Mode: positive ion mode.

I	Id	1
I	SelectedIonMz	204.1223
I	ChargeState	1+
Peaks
43.0194=7
43.0543=6 C3H7+
46.0659=6 C2H8N+
58.0656=4
58.9943=3
60.0810=12 C3H10N+
71.0595=4
84.0807=8 C5H10N+
85.0283=100 C4H5O2+
86.0952=5 C5H12N+
87.0999=5
88.0379=4 C3H6NO2+
100.0204=5
101.0232=3
112.1103=3
132.0097=4
133.0078=5
134.0608=5 C8H8NO+
135.0658=3
144.0990=16
186.0496=4
188.0800=6
-> Ion formula C9H18NO4+; adduct and structure open.

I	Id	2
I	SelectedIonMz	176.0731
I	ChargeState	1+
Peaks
43.0548=15 C3H7+
44.9802=7 CHS+
46.9955=9 CH3S+
56.0495=41 C3H6N+
57.0576=12
57.0696=12 C4H9+
58.0657=57 C3H8N+
58.9543=9
62.9828=7
69.0688=9 C5H9+
70.0655=17 C4H8N+
73.0110=100 C3H5S+
74.0246=7 C2H4NO2+
84.0809=50 C5H10N+
87.0264=30 C4H7S+
90.0366=33 C3H8NS+
98.0600=9 C5H8NO+
110.0663=12
113.0695=13
120.0715=15
130.0686=34 C6H12NS+
134.0563=9
-> C7H14NO2S+; most likely C7H13NO2S as [M+H]+. No structure assigned. Likely class: Carboxylic acids and derivatives.
Ranked candidates for C7H13NO2S [M+H]+: 2,2-dimethyl-1,3-thiazinane-4-carboxylic acid, CC1(C)NC(C(=O)O)CCS1 0.42; 2-ethyl-1,3-thiazinane-4-carboxylic acid, CCC1NC(C(=O)O)CCS1 0.18; 2-(prop-2-enylamino)-4-sulfanylbutanoic acid, C=CCNC(CCS)C(=O)O 0.04; none of these 0.36

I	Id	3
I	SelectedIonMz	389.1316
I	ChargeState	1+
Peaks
96.9217=2
113.0211=12 C3H6NaO3+
137.0195=2
148.0574=2
152.0715=6 C8H10NO2+
153.0708=6 C12H9+
160.0744=3
173.0413=100
181.0060=2
213.0097=2
251.0760=3
252.9238=2
273.9616=3
298.1048=26
299.1087=4
316.1135=23 C15H19NNaO5+
317.1176=3
389.1295=27 C17H22N2NaO7+ precursor
-> C17H22N2NaO7+; most likely C17H22N2O7 as [M+Na]+. No structure assigned.
Ranked candidates for C17H22N2O7 [M+Na]+: O=C(O)C1Cc2c([nH]c3ccccc23)C(C(O)C(O)C(O)C(O)CO)N1 0.49; Tryptophan 2-C-mannoside, NC(Cc1c(C2OC(CO)C(O)C(O)C2O)[nH]c2ccccc12)C(=O)O 0.15; CCC(O)C(O)(O)C(O)(O)C1NC(C(=O)O)Cc2c1[nH]c1ccccc21 0.04; none of these 0.32

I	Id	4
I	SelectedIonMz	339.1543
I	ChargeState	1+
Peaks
110.0680=5
124.9423=3
148.0738=3
160.0738=100
161.0749=2
162.0206=2
162.0743=2
172.0726=9
174.0727=4
196.0756=2
201.1000=28
202.1007=3
244.0930=3
247.1012=3
274.1050=7 C15H16NO4+
292.1129=15
303.1287=3
304.1132=11
305.1119=2
321.1414=24 C16H21N2O5+
-> C16H23N2O6+; most likely C16H22N2O6 as [M+H]+. No structure assigned.
Ranked candidates for C16H22N2O6 [M+H]+: Oc1ccc2[nH]cc(CCNCC3(O)OCC(O)C(O)C3O)c2c1 0.11; OCC1OC(O)C(NCCc2c[nH]c3ccc(O)cc23)C(O)C1O (in silico) 0.04; OCC1OC(NCCc2c[nH]c3ccc(O)cc23)C(O)C(O)C1O (in silico) 0.04; none of these 0.81

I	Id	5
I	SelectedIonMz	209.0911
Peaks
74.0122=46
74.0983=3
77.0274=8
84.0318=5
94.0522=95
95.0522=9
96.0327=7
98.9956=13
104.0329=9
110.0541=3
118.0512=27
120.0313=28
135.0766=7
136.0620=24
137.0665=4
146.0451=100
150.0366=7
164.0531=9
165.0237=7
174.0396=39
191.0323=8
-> Not annotated.

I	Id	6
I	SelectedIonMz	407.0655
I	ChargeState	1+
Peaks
40.9525=21
124.0094=14
167.9790=8
178.1040=10
185.0446=10
190.9969=6
202.0451=9 C12H6F2N+
231.0665=20
235.0614=4
241.9698=12
243.9875=100
244.9897=21
259.9832=60
272.0022=5
274.0158=8 C11H7F3NO2S+
277.0640=4
277.9332=5
284.9038=4
292.0833=8
315.9985=24
316.9940=15
371.1116=4
-> Level 4: C19H13F3N2O3S | [M+H]+.

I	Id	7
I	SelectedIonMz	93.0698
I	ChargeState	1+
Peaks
51.0235=28 C4H3+
53.0398=2
65.0398=9
65.9663=4
75.0023=4
77.0383=100 C6H5+
78.0450=5
91.0532=18
-> Ion formula C7H9+; adduct and structure open.

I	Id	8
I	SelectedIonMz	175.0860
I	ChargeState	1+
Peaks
40.9694=3
55.0545=4
58.0656=5
60.0549=6
65.9669=7
70.0649=19 C4H8N+
74.9372=3
77.0387=7 C6H5+
82.0282=5 C4H4NO+
84.9586=10
91.0551=6 C7H7+
94.0655=13 C6H8N+
98.9824=7
103.0549=7 C8H7+
115.0558=5
116.0719=3
130.0643=69 C9H8N+
131.0679=7
132.0436=100 C8H6NO+
147.1140=3
157.0739=24
158.0600=31 C10H8NO+
-> Ion formula C10H11N2O+; adduct and structure open.

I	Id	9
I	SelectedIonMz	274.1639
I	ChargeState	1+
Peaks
43.0189=15 C2H3O+
60.0817=15 C3H10N+
67.0556=27
70.0317=13
70.0657=64 C4H8N+
84.0805=74 C5H10N+
85.0282=92 C4H5O2+
85.0646=81 C5H9O+
86.0984=22
88.0397=17 C3H6NO2+
106.0651=12 C7H8N+
110.0714=52
112.0853=23
113.0604=100 C6H9O2+
122.0714=23
124.1107=15 C8H14N+
129.1022=21
132.0786=13
143.0141=14
144.1017=14 C7H14NO2+
158.0903=12
175.1159=17
-> Fragments are those of a acylcarnitine. Mass fits CAR 6:1;O, C13H23NO5, as [M+H]+.

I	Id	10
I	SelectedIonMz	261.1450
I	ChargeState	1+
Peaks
71.0685=5
84.0452=100 C4H6NO+
84.0797=11 C5H10N+
85.0654=4 C5H9O+
86.0966=99 C5H12N+
100.0385=5 C4H6NO2+
102.0551=31 C4H8NO2+
110.0717=5
113.0780=5
120.0830=5
125.1067=4
129.0638=5
132.1016=55 C6H14NO2+
141.0660=6 C6H9N2O2+
143.0271=14
145.9703=6
175.9765=4
197.1277=30 C10H17N2O2+
198.0572=5
202.1150=5
218.0924=18
223.0389=5
-> C11H21N2O5+; most likely C11H20N2O5 as [M+H]+. No structure assigned. Likely class: Carboxylic acids and derivatives.
Ranked candidates for C11H20N2O5 [M+H]+: Glu-Leu, CC(C)CC(NC(=O)C(N)CCC(=O)O)C(=O)O 0.50; glutamylisoleucine, CCC(C)C(NC(=O)C(N)CCC(=O)O)C(=O)O 0.04; none of these 0.46

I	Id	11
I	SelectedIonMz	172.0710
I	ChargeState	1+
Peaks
42.0336=10 C2H4N+
43.0555=14
44.0499=9 C2H6N+
45.0346=33 C2H5O+
55.0550=18 C4H7+
56.0373=35
56.0504=31 C3H6N+
56.9430=9
57.0702=10 C4H9+
58.0669=15
70.0656=21 C4H8N+
77.0399=17
81.0450=11 C4H5N2+
82.0535=73
84.9595=11
85.0293=31 C4H5O2+
110.0610=8
111.0422=18
126.1260=25
128.0457=100 C4H6N3O2+
137.0386=6
170.0935=16
-> C6H9N3O3, seen as [M+H]+; assigned to Metronidazole, Cc1ncc([N+](=O)[O-])n1CCO.
Ranked candidates for C6H9N3O3 [M+H]+: Metronidazole, Cc1ncc([N+](=O)[O-])n1CCO 1.00; none of these 0.00

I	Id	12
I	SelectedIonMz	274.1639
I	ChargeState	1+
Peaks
43.0194=9
60.0813=17 C3H10N+
71.0495=100 C4H7O+
72.0801=7 C4H10N+
85.0285=55 C4H5O2+
85.0669=7
86.0615=10
113.0596=30 C6H9O2+
113.9855=6
116.0695=8 C5H10NO2+
124.0469=6
131.0666=6
134.0835=6
146.0608=5 C9H8NO+
156.8902=7
156.9931=7
165.9923=8
184.0044=15
204.1255=5
213.0656=5
226.0173=5
274.1647=13 C13H24NO5+ precursor
-> [M+H]+ of CAR 6:1;O, C13H23NO5 (rule-based lipid annotation).

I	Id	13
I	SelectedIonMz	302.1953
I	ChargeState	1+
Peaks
44.0498=8 C2H6N+
60.0815=21 C3H10N+
71.0494=27 C4H7O+
85.0288=55 C4H5O2+
85.0653=15 C5H9O+
112.0983=6
112.9895=7
113.0597=24 C6H9O2+
123.0457=8
125.0720=8
141.1041=8
144.1009=6 C7H14NO2+
145.0500=18 C6H9O4+
155.0401=13
162.0750=23 C6H12NO4+
187.1109=7 C13H15O+
197.0796=42
199.0177=8
202.1073=100 C9H16NO4+
225.0746=32
243.0827=9
302.1942=29 C15H28NO5+ precursor
-> Lipid: CAR 8:1;O (C15H27NO5, [M+H]+).

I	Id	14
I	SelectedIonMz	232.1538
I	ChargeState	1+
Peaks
43.0565=4
45.0549=7
80.0571=13
82.0776=9
85.0287=100 C4H5O2+
107.0462=10
108.0554=6
112.9879=7
140.1025=4
143.0146=3
144.1008=4 C7H14NO2+
146.0564=14
159.0905=3
171.0879=12
175.0137=3
186.1086=8
188.0331=6
199.9786=9
213.9937=15
215.0887=6
232.1505=12
-> Ion formula C11H22NO4+; adduct and structure open.

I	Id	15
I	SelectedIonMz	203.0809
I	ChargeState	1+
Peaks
60.0446=10 C2H6NO+
70.9566=9
72.9370=10
77.0387=16 C6H5+
86.9638=9
88.0389=12 C3H6NO2+
89.0328=10
107.0849=13 C8H11+
112.1101=22
113.0365=9
115.0533=16 C9H7+
115.0872=16
117.0688=13 C9H9+
118.0630=7
128.9624=11
130.0650=100 C9H8N+
131.0602=10 C8H7N2+
134.0207=11
157.0751=80 C10H9N2+
159.1005=10
185.9990=8
203.0798=34 C11H11N2O2+ precursor
-> C11H11N2O2+; most likely C11H10N2O2 as [M+H]+. No structure assigned.

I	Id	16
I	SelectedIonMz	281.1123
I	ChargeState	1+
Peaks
46.0288=9 CH4NO+
83.0859=9 C6H11+
86.0965=9 C5H12N+
88.0388=25 C3H6NO2+
107.0476=12 C7H7O+
120.0799=100 C8H10N+
130.0509=15
130.0592=14
148.9833=7
149.0609=7
153.0394=7
163.0998=7
165.1124=8
166.0842=24
172.9902=8
175.0860=25 C10H11N2O+
176.0887=6
218.0385=7
222.0217=10
223.1084=11 C11H15N2O3+
224.1147=16
235.1073=8 C12H15N2O3+
-> [M+H]+ of C13H16N2O5: Asp-Phe, NC(CC(=O)O)C(=O)NC(Cc1ccccc1)C(=O)O, or an isomer much like it.
Ranked candidates for C13H16N2O5 [M+H]+: Asp-Phe, NC(CC(=O)O)C(=O)NC(Cc1ccccc1)C(=O)O 1.00; none of these 0.00

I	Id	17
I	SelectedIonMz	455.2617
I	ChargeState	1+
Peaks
72.0819=4 C4H10N+
110.0720=53 C5H8N3+
129.1010=4
139.0710=7 C3H11N2O4+
166.0636=13 C12H8N+
178.1349=10
185.1621=7
188.0695=18 C11H10NO2+
193.0766=5 C13H9N2+
196.0245=7
212.1440=5 C15H18N+
213.1572=14
223.1536=64
224.1561=6
230.0440=4
251.0670=5 C11H11N2O5+
251.1489=100
252.1291=5 C7H18N5O5+
332.2049=25
350.2183=27 C17H28N5O3+
351.2199=4
455.2566=27 C20H35N6O6+ precursor
-> C20H35N6O6+; most likely C20H34N6O6 as [M+H]+. No structure assigned. Likely class: Polypeptides.

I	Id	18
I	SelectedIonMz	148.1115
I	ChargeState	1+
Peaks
42.0342=15 C2H4N+
55.0545=10 C4H7+
56.0512=9
66.0217=33
67.0548=49 C5H7+
77.0393=8 C6H5+
84.0450=8
91.0531=17 C7H7+
92.0498=10 C6H6N+
92.0571=8
93.0675=12
94.0666=37
106.0638=10 C7H8N+
117.0562=9
118.0650=23 C8H8N+
119.0698=8
120.0427=9
120.0796=37 C8H10N+
131.0876=13
132.0803=29 C9H10N+
133.0885=59
148.1117=100 C10H14N+ precursor
-> Best ion formula, uncertain: C10H14N+.

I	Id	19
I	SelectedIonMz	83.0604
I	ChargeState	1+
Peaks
40.9703=2
41.0262=6
42.0346=100 C2H4N+
42.0584=2
43.0553=3
53.0387=2
53.9394=5
54.9465=13
55.0546=35
56.0501=14 C3H6N+
68.0361=3
68.9516=5
81.0452=4
83.0599=27 C4H7N2+ precursor
-> Ion formula C4H7N2+; adduct and structure open. Likely class: Azoles.

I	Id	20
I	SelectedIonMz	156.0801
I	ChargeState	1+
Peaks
43.0182=9
55.0542=6
67.9344=5
70.9423=4
70.9571=9
71.0486=5
78.0462=5
83.0597=5
83.9282=4
89.0376=6 C7H5+
90.0487=7
91.0524=4
93.0436=16
104.0491=4
110.0712=24
117.0572=8
127.0534=10 C10H7+
128.0614=46
129.0697=100 C10H9+
140.0479=5 C10H6N+
154.0623=6
156.0804=42 C11H10N+ precursor
-> Ion formula C11H10N+; adduct and structure open.

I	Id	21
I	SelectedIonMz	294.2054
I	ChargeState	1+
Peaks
56.0495=4 C3H6N+
58.0663=100 C3H8N+
75.0553=7
84.0446=30 C4H6NO+
84.0805=7 C5H10N+
86.0601=7 C4H8NO+
86.0979=6
102.0553=17 C4H8NO2+
114.0579=7
120.0806=66 C8H10N+
132.0660=28 C5H10NO3+
133.0689=15
137.0605=10 C8H9O2+
160.0600=16
161.0638=21
166.0863=40 C9H12NO2+
186.0912=9
189.1059=5
215.9944=6
231.1145=9
276.1502=5
276.1938=9 C17H26NO2+
-> C17H28NO3+; most likely C17H27NO3 as [M+H]+. No structure assigned.
Ranked candidates for C17H27NO3 [M+H]+: CC1=C2CCC(C)(O)C2C2OC(=O)C(CN(C)C)C2CC1 0.13; DMAPT, CC1=CCCC2(C)OC2C2OC(=O)C(CN(C)C)C2CC1 0.04; CCNCC1C(=O)OC2C1CCC(C)=CCCC1(C)OC21 0.04; none of these 0.79

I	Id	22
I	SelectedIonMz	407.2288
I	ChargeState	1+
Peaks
70.0655=100 C4H8N+
84.0449=8 C4H6NO+
98.0613=20
99.0594=10
116.0694=10
126.0553=48 C6H8NO2+
130.0846=6
132.0739=8
140.0770=13
141.0989=11
177.0366=7
195.1126=26 C10H15N2O2+
213.1235=90 C10H17N2O3+
245.1281=8 C14H17N2O2+
258.0260=6
310.1747=73 C15H24N3O4+
311.1826=22
323.0665=7
354.1768=10
355.1525=7
389.8191=8
407.2253=60 C20H31N4O5+ precursor
-> C20H31N4O5+; most likely C20H30N4O5 as [M+H]+. No structure assigned.
Ranked candidates for C20H30N4O5 [M+H]+: O=C(O)C1CCCN1C(=O)C1CCCN1C(=O)C1CCCN1C(=O)C1CCCN1 (in silico) 0.22; O=C(OC(=O)C1CCCN1C(=O)C1CCCN1)C1CCCN1C(=O)C1CCCN1 0.03; none of these 0.75

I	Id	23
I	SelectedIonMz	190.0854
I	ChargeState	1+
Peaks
42.0345=7 C2H4N+
58.9949=6
62.0151=4
85.0756=10
91.0571=13
100.9686=5
102.0883=6
105.0322=6 C7H5O+
106.0250=9
115.0535=8 C9H7+
117.0725=17
120.0710=7
141.9857=9
145.0643=100 C10H9O+
146.0824=3
147.0639=4
147.0809=5 C10H11O+
147.9816=8
148.0676=9
167.0120=4
173.0749=4
190.0826=6
-> Ion formula C11H12NO2+; adduct and structure open.

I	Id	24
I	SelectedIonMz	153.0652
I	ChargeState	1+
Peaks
42.0337=11 C2H4N+
43.0181=18 C2H3O+
43.0546=11 C3H7+
65.0401=6
66.0334=19 C4H4N+
67.0549=7 C5H7+
77.0385=14 C6H5+
79.0517=12
83.0602=54 C4H7N2+
83.9308=27
93.0425=6
97.0478=12
97.0731=7
107.0598=100 C6H7N2+
108.0423=7
109.0385=12 C5H5N2O+
110.0566=7
111.0551=5 C5H7N2O+
122.0952=13
135.0539=8 C7H7N2O+
138.0378=5
153.0657=21 C7H9N2O2+ precursor
-> C7H9N2O2+; most likely C7H8N2O2 as [M+H]+. No structure assigned.

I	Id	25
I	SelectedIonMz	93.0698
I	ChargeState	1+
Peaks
41.0391=5 C3H5+
51.0235=55 C4H3+
62.9881=3
65.0376=4 C5H5+
66.0339=4
66.0455=8
67.0447=2
77.0389=100 C6H5+
78.0462=11
91.0541=38
-> Ion formula C7H9+; adduct and structure open.

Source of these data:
Sample origin: Homo sapiens
Acquired on: 6545 Q-TOF LC/MS
Study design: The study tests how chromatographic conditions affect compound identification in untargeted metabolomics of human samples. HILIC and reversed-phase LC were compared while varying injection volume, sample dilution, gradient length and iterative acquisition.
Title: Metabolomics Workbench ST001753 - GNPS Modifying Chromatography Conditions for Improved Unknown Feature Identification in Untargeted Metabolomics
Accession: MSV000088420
